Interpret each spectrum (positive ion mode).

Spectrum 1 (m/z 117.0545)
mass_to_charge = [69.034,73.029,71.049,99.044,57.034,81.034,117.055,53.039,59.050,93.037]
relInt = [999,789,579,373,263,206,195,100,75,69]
ion = ["C4H5O+ loss of CH4O2","C3H5O2+ loss of C2H4O","C4H7O+ loss of CH2O2","C5H7O2+ loss of H2O","C3H5O+ loss of C2H4O2","C5H5O+ loss of 2 H2O","C5H9O3+ (precursor)","C4H5+ loss of CH2O2 + H2O","C3H7O+ loss of C2H2O2",""]
Assignment: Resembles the [M+H-H2O]+ spectrum of Monomethyl glutaric acid (COC(=O)CCCC(=O)O, m/z 129.0546); the precursor differs by -C. That gives C5H9O3+. The link is tentative. Retention time: 0.1 min.

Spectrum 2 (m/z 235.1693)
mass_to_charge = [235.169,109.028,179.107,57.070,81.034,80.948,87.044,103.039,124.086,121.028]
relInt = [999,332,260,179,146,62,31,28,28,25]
ion = ["C15H23O2+ (precursor)","C6H5O2+","C11H15O2+ (piece *c1cc(C=O)cc(C(C)(C)C)c1O)","C4H9+ (piece *C(C)(C)C)","C5H5O+","","C4H7O2+","","","C7H5O2+"]
Assignment: C15H22O2, seen as [M+H]+; assigned to 3,5-Ditert-butyl-4-hydroxybenzaldehyde, CC(C)(C)c1cc(C=O)cc(C(C)(C)C)c1O. Likely class: Organooxygen compounds. Retention time: 5.2 min.
Candidates for C15H22O2 [M+H]+, with the chance of each: 3,5-Ditert-butyl-4-hydroxybenzaldehyde, CC(C)(C)c1cc(C=O)cc(C(C)(C)C)c1O 0.93 | none of these 0.07

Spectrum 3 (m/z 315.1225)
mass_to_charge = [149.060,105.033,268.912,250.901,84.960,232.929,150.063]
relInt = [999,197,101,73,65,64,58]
ion = ["C9H9O2+","C7H5O+","","","","",""]
Assignment: Diethylene glycol dibenzoate, O=C(OCCOCCOC(=O)c1ccccc1)c1ccccc1 or a close isomer (C18H18O5, [M+H]+). Likely class: Benzene and substituted derivatives. Retention time: 6.2 min.
Candidates for C18H18O5 [M+H]+, with the chance of each: Diethylene glycol dibenzoate, O=C(OCCOCCOC(=O)c1ccccc1)c1ccccc1 0.43 | none of these 0.57

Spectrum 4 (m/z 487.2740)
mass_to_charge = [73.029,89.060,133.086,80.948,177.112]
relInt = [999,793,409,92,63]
ion = ["C3H5O2+","C4H9O2+","","","C8H17O4+"]
Assignment: Tentative composition C21H43O12+. This ion alone may not settle the call. Retention time: 8.3 min.

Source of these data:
Instrument: Q Exactive
Sample: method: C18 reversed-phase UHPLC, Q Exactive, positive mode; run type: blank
Title: EMP 500 Metabolomics
